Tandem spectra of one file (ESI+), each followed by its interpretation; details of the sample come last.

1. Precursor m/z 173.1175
109.1014 (100) <C8H13+ loss of CH2O2 + H2O>; 127.1121 (48) <C8H15O+ loss of CH2O2>; 69.0703 (11) <C5H9+ loss of C4H8O3>; 100.1122 (10); 110.1047 (9); 97.0649 (7) <C6H9O+ loss of C3H8O2>; 95.0856 (7) <C7H11+ loss of C2H6O3>; 67.0546 (6) <C5H7+ loss of C4H10O3>; 128.1437 (5); 128.1153 (5); 115.0757 (3); 101.1158 (3); 150.0143 (3); 101.0600 (3)
Call: Composition C9H17O3+; not identified further. RT 3.0 min.

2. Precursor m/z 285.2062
221.1903 (100) <C15H25O+ loss of CH2O2 + H2O>; 69.0703 (82) <C5H9+>; 109.1014 (51) <C8H13+ loss of C8H16O4>; 203.1799 (50) <C15H23+ loss of CH6O4>; 111.1171 (47) <C8H15+ loss of C8H14O4>; 97.1014 (44) <C7H13+ loss of C9H16O4>; 267.1958 (30) <C16H27O3+ loss of H2O>; 155.1071 (29) <C9H15O2+ loss of C7H14O2>; 83.0857 (27) <C6H11+>; 95.0856 (26) <C7H11+ loss of C9H18O4>; 147.1172 (24) <C11H15+ loss of C5H14O4>; 249.1853 (23) <C16H25O2+ loss of 2 H2O>; 137.0967 (22) <C9H13O+ loss of C7H16O3>; 123.1172 (20) <C9H15+ loss of C7H14O4>
Call: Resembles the [M+H]+ spectrum of Dodecanedioic acid (O=C(O)CCCCCCCCCCC(=O)O, m/z 231.1591); the precursor differs by +C4H6. Formula C16H28O4, [M+H]+. Treat the relationship as a lead only. RT 4.5 min.

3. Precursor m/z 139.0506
112.0395 (100) <C5H6NO2+ loss of HCN>; 139.0506 (92) <precursor>; 121.0399 (74) <C6H5N2O+ loss of H2O>; 117.9907 (41); 80.9481 (28); 74.0967 (22); 136.0014 (16); 111.9686 (16); 95.0605 (13) <C5H7N2+ loss of CO2>; 58.9538 (8); 98.0602 (8); 100.0244 (7); 93.0449 (6) <C5H5N2+ loss of CH2O2>; 82.9451 (6)
Call: Ion C6H7N2O2+, likely [M+H]+ of C6H6N2O2; structure open. RT 0.3 min.
Structure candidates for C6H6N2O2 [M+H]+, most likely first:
- 2-aminonicotinic acid, Nc1ncccc1C(=O)O, p=0.08
- Urocanic acid, O=C(O)C=Cc1cnc[nH]1, p=0.08
- something else, p=0.84

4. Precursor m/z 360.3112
99.0442 (100) <C5H7O2+>; 97.0650 (86) <C6H9O+>; 113.0599 (44) <C6H9O2+>; 101.0599 (32) <C5H9O2+>; 111.0807 (31) <C7H11O+>; 123.0807 (29); 95.0856 (27) <C7H11+>; 69.0703 (23) <C5H9+>; 57.0340 (22) <C3H5O+>; 109.1014 (21) <C8H13+>; 85.0650 (20) <C5H9O+>; 71.0495 (18) <C4H7O+>; 115.0757 (17) <C6H11O2+>; 131.0707 (17) <C6H11O3+>
Call: Ion C20H42NO4+, likely [M+NH4]+ of C20H38O4; structure open. RT 4.6 min.

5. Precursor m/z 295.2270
123.0808 (100); 109.1014 (90) <C8H13+ loss of C10H18O3>; 149.1328 (71) <C11H17+ loss of C7H14O3>; 97.0650 (68) <C6H9O+ loss of C12H22O2>; 121.1015 (63); 137.0966 (57) <C9H13O+ loss of C9H18O2>; 95.0857 (52) <C7H11+>; 90.9768 (44); 123.1171 (44) <C9H15+ loss of C9H16O3>; 277.2166 (42) <C18H29O2+ loss of H2O>; 69.0702 (38) <C5H9+>; 81.0701 (36) <C6H9+>; 295.2271 (35) <precursor>; 99.0442 (33) <C5H7O2+ loss of C13H24O>
Call: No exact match. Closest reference: FA 18:4 ([M+H]+ 277.2162), shifted by +18.0106 (+H2O). That gives C18H31O3+. The link is tentative. RT 4.4 min.

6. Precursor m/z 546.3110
156.0328 (100) <C3H10NO4S+>; 337.2528 (42) <C24H33O+>; 492.2780 (38) <C27H42NO5S+ loss of 3 H2O>; 209.1329 (25) <C16H17+>; 138.0224 (19) <C3H8NO3S+>; 227.1433 (18) <C16H19O+>; 319.2422 (18) <C24H31+>; 123.0807 (13); 493.2822 (12); 281.2268 (12) <C21H29+>; 338.2565 (12); 97.0648 (10) <C6H9O+>; 213.1641 (10) <C16H21+>; 159.1172 (10) <C12H15+>
Call: Ion C27H48NO8S+, likely [M+H]+ of C27H47NO8S; structure open. RT 3.5 min.
Structure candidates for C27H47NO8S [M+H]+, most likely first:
- CC(CCC(=O)NC(CO)CS(=O)(=O)O)C1CCC2C3C(O)CC4CC(O)CCC4(C)C3CC(O)C12C, p=0.45
- CC(CCC(=O)NCC(O)CS(=O)(=O)O)C1CCC2C3C(O)CC4CC(O)CCC4(C)C3CC(O)C12C (in silico), p=0.07
- something else, p=0.48

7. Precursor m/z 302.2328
99.0442 (100) <C5H7O2+>; 113.0599 (70) <C6H9O2+ loss of C10H23NO2>; 97.0649 (60) <C6H9O+>; 111.0807 (42) <C7H11O+ loss of C9H21NO3>; 85.0286 (42) <C4H5O2+>; 123.0807 (41); 121.1015 (40); 109.1014 (39) <C8H13+ loss of C8H19NO4>; 99.0805 (34) <C6H11O+>; 57.0340 (34) <C3H5O+>; 71.0495 (33) <C4H7O+>; 123.1171 (33) <C9H15+ loss of C7H17NO4>; 95.0856 (31) <C7H11+>; 101.0599 (30) <C5H9O2+>
Call: Ion formula probably C16H32NO4+. RT 4.0 min.

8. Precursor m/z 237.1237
166.0865 (100) <C9H12NO2+ loss of C3H5NO>; 120.0810 (68) <C8H10N+ loss of C4H7NO3>; 89.0599 (34); 97.0647 (28) <C6H9O+ loss of C6H8N2O2>; 90.9767 (19); 95.0856 (17) <C7H11+ loss of C5H6N2O3>; 87.0442 (17) <C4H7O2+ loss of C8H10N2O>; 167.0898 (16); 133.0864 (14); 84.0812 (12) <C5H10N+ loss of C7H7NO3>; 123.0804 (11); 213.9235 (11); 127.0394 (11) <C6H7O3+ loss of C6H10N2>; 216.0547 (10)
Call: Ion C12H17N2O3+, likely [M+H]+ of C12H16N2O3; structure open. RT 1.0 min.
Structure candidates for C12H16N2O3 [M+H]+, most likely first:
- Ala-phe, CC(N)C(=O)NC(Cc1ccccc1)C(=O)O, p=0.20
- beta-Ala-Phe, NCCC(=O)NC(Cc1ccccc1)C(=O)O, p=0.05
- something else, p=0.75

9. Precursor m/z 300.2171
111.0442 (100) <C6H7O2+ loss of C10H23NO2>; 249.1486 (87); 109.0650 (85) <C7H9O+ loss of C9H21NO3>; 123.0807 (83); 109.1014 (83) <C8H13+ loss of C8H17NO4>; 137.0965 (81) <C9H13O+ loss of C7H17NO3>; 95.0856 (67) <C7H11+>; 99.0442 (55) <C5H7O2+>; 97.0649 (55) <C6H9O+>; 121.1015 (52); 165.0912 (49) <C10H13O2+ loss of C6H17NO2>; 125.0964 (45) <C8H13O+ loss of C8H17NO3>; 113.0598 (44) <C6H9O2+ loss of C10H21NO2>; 81.0701 (43) <C6H9+>
Call: Ion formula probably C16H30NO4+. RT 4.1 min.

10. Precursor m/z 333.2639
279.2321 (100) <C18H31O2+ loss of 3 H2O>; 95.0856 (82) <C7H11+>; 97.0649 (79) <C6H9O+>; 81.0701 (77) <C6H9+>; 109.1014 (62) <C8H13+>; 261.2215 (35) <C18H29O+ loss of H8O4>; 67.0546 (35); 115.0757 (35) <C6H11O2+>; 123.1171 (32) <C9H15+>; 69.0702 (31); 121.1015 (29); 113.0599 (28); 93.0700 (22) <C7H9+>; 135.1172 (22) <C10H15+ loss of C8H22O5>
Call: Level 3: related to the [M+H]+ ion of 8-hydroxy-8-(3-octyloxiran-2-yl)octanoic acid, CCCCCCCCC1OC1C(O)CCCCCCC(=O)O, with +H2O (+18.0106 Da). That gives C18H37O5+. The scaffold is a hypothesis. RT 3.8 min.

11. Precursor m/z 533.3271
126.0223 (100) <C2H8NO3S+>; 462.2678 (48) <C26H40NO4S+ loss of H9NO3>; 337.2528 (37); 123.0808 (23); 97.0650 (22); 480.2784 (18) <C26H42NO5S+ loss of 2 H2O + NH3>; 319.2424 (18); 463.2705 (15); 99.0441 (14); 208.0645 (13) <C7H14NO4S+>; 209.1330 (12); 121.1014 (12); 227.1434 (12) <C16H19O+>; 159.1169 (12) <C12H15+>
Call: C26H45NO7S, [M+NH4]+: Taurocholic acid or an isomer (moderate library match). CC(CCC(=O)NCCS(=O)(=O)O)C1CCC2C3C(O)CC4CC(O)CCC4(C)C3CC(O)C12C Ambiguous: taurohyocholic acid (CC(CCC(=O)NCCS(=O)(=O)O)C1CCC2C3C(O)C(O)C4CC(O)CCC4(C)C3CCC12C) fits too. RT 4.2 min.

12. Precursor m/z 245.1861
86.0966 (100) <C5H12N+ loss of C7H13NO3>; 153.0550 (26); 169.0862 (21); 107.0857 (15) <C8H11+ loss of C4H14N2O3>; 151.0756 (15); 109.0651 (12) <C7H9O+ loss of C5H16N2O2>; 123.0808 (11); 165.0916 (9); 61.0402 (9); 229.1072 (9); 211.0971 (5); 111.0443 (5) <C6H7O2+ loss of C6H18N2O>; 101.0599 (5) <C5H9O2+ loss of C7H16N2O>; 69.0703 (5) <C5H9+ loss of C7H16N2O3>
Call: Ion C12H25N2O3+, likely [M+H]+ of C12H24N2O3; structure open. Class: Carboxylic acids and derivatives. RT 1.7 min.
Structure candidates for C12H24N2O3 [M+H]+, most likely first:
- Leucylleucine, CC(C)CC(N)C(=O)NC(CC(C)C)C(=O)O, p=0.07
- H-Leu-Ile-OH, CCC(C)C(NC(=O)C(N)CC(C)C)C(=O)O, p=0.05
- something else, p=0.88

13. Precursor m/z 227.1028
116.0709 (100) <C5H10NO2+ loss of C5H5NO2>; 84.0446 (53) <C4H6NO+ loss of C6H9NO3>; 70.0655 (45) <C4H8N+ loss of C6H7NO4>; 227.1029 (27) <precursor>; 100.1122 (17); 181.0975 (16) <C9H13N2O2+ loss of CH2O2>; 209.0925 (13) <C10H13N2O3+ loss of H2O>; 139.0396 (6) <C7H7O3+ loss of C3H8N2O>; 113.9640 (6); 117.0742 (4); 84.0810 (4) <C5H10N+ loss of C5H5NO4>; 110.0714 (4); 209.1652 (4); 171.0142 (3)
Call: Ion C10H15N2O4+, likely [M+H]+ of C10H14N2O4; structure open. RT 0.6 min.

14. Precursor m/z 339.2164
123.0807 (100); 97.0649 (66) <C6H9O+>; 109.1014 (52) <C8H13+>; 137.0966 (50) <C9H13O+>; 121.1015 (49); 339.2157 (48) <precursor>; 95.0856 (43) <C7H11+>; 113.0598 (40) <C6H9O2+>; 303.1953 (37) <C19H27O3+ loss of 2 H2O>; 109.0650 (36) <C7H9O+>; 321.2068 (33) <C19H29O4+ loss of H2O>; 107.0858 (32) <C8H11+>; 125.0966 (31) <C8H13O+>; 119.0858 (26) <C9H11+>
Call: The ion is best explained as C19H31O5+. RT 4.3 min.

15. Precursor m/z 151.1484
95.0857 (100) <C7H11+ loss of C4H8>; 109.1015 (78) <C8H13+ loss of C3H6>; 128.0197 (50); 100.0245 (27); 81.0702 (27) <C6H9+ loss of C5H10>; 151.1485 (27) <precursor>; 111.0807 (18); 67.0547 (16) <C5H7+ loss of C6H12>; 105.0035 (13); 93.0700 (12) <C7H9+ loss of C4H10>; 107.0857 (8) <C8H11+ loss of C3H8>; 123.1172 (8) <C9H15+ loss of C2H4>; 110.0089 (8); 69.0703 (8) <C5H9+ loss of C6H10>
Call: Composition C11H19+; not identified further. RT 4.0 min.

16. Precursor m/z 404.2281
97.0650 (100) <C6H9O+>; 115.0757 (63) <C6H11O2+>; 123.0808 (54); 99.0442 (48) <C5H7O2+>; 101.0599 (36) <C5H9O2+>; 109.0651 (36) <C7H9O+>; 169.0862 (32) <C9H13O3+>; 113.0600 (30) <C6H9O2+>; 125.0601 (28) <C7H9O2+>; 95.0856 (26) <C7H11+>; 111.0807 (23) <C7H11O+>; 121.1015 (20); 111.0444 (18) <C6H7O2+>; 139.0759 (17) <C8H11O2+>
Call: Composition C19H34NO8+; not identified further. RT 3.4 min.

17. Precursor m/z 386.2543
123.0807 (100); 97.0649 (84) <C6H9O+>; 99.0442 (73) <C5H7O2+>; 109.1014 (48) <C8H13+>; 95.0856 (46) <C7H11+>; 113.0600 (45) <C6H9O2+>; 121.1015 (40); 137.0965 (36) <C9H13O+>; 123.1171 (34) <C9H15+>; 111.0807 (31) <C7H11O+>; 99.0806 (29) <C6H11O+>; 101.0599 (29) <C5H9O2+>; 107.0857 (25) <C8H11+>; 125.0965 (25) <C8H13O+>
Call: Ion formula probably C20H36NO6+. RT 4.5 min.

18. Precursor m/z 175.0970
97.0650 (100) <C6H9O+ loss of C2H6O3>; 99.0442 (49) <C5H7O2+ loss of C3H8O2>; 111.0807 (35) <C7H11O+ loss of CH2O2 + H2O>; 71.0495 (26) <C4H7O+ loss of C4H8O3>; 70.0655 (11); 95.0856 (10) <C7H11+ loss of CH4O4>; 93.0700 (9) <C7H9+ loss of CH6O4>; 139.0758 (8) <C8H11O2+ loss of 2 H2O>; 60.0561 (8); 98.0683 (7); 128.9511 (7); 116.0709 (6); 103.0392 (6) <C4H7O3+ loss of C4H8O>; 83.0857 (6) <C6H11+ loss of C2H4O4>
Call: Formula only (level 4): C8H14O4, [M+H]+. RT 0.6 min.

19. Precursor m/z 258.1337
113.0599 (100) <C6H9O2+ loss of C6H11NO3>; 74.0967 (21); 123.0807 (16); 97.0649 (14) <C6H9O+ loss of C6H11NO4>; 223.0967 (11) <C12H15O4+ loss of H2O + NH3>; 111.0443 (10) <C6H7O2+ loss of C6H13NO3>; 167.0706 (10) <C9H11O3+ loss of C3H9NO2>; 83.0493 (9) <C5H7O+ loss of C7H13NO4>; 185.0814 (8) <C9H13O4+ loss of C3H7NO>; 137.0965 (8) <C9H13O+ loss of C3H7NO4>; 241.1073 (7) <C12H17O5+ loss of NH3>; 205.0865 (7) <C12H13O3+ loss of 2 H2O + NH3>; 225.1125 (7); 109.0651 (7) <C7H9O+ loss of C5H11NO4>
Call: Composition C12H20NO5+; not identified further. RT 2.8 min.

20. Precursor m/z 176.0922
113.0599 (100) <C6H9O2+ loss of CH5NO2>; 141.0551 (98) <C7H9O3+ loss of H2O + NH3>; 128.9511 (78); 159.0653 (52) <C7H11O4+ loss of NH3>; 125.0029 (40); 146.9618 (37); 135.9458 (35); 70.0655 (34); 99.0442 (29) <C5H7O2+ loss of C2H7NO2>; 106.9921 (24); 55.9349 (22); 131.9747 (22); 83.0493 (22) <C5H7O+ loss of C2H7NO3>; 116.0709 (18)
Call: Composition C7H14NO4+; not identified further. RT 0.8 min.

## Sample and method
Source: Mus musculus
Acquired on: Q Exactive
Study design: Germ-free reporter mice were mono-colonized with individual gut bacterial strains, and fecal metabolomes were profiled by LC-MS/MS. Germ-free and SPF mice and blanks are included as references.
Material: feces
Treatment: mono-colonized with Bacteroides massiliensis
Study: Mono-Colonized GF Reporter Mice
Keywords: Germ-free, Mouse
MassIVE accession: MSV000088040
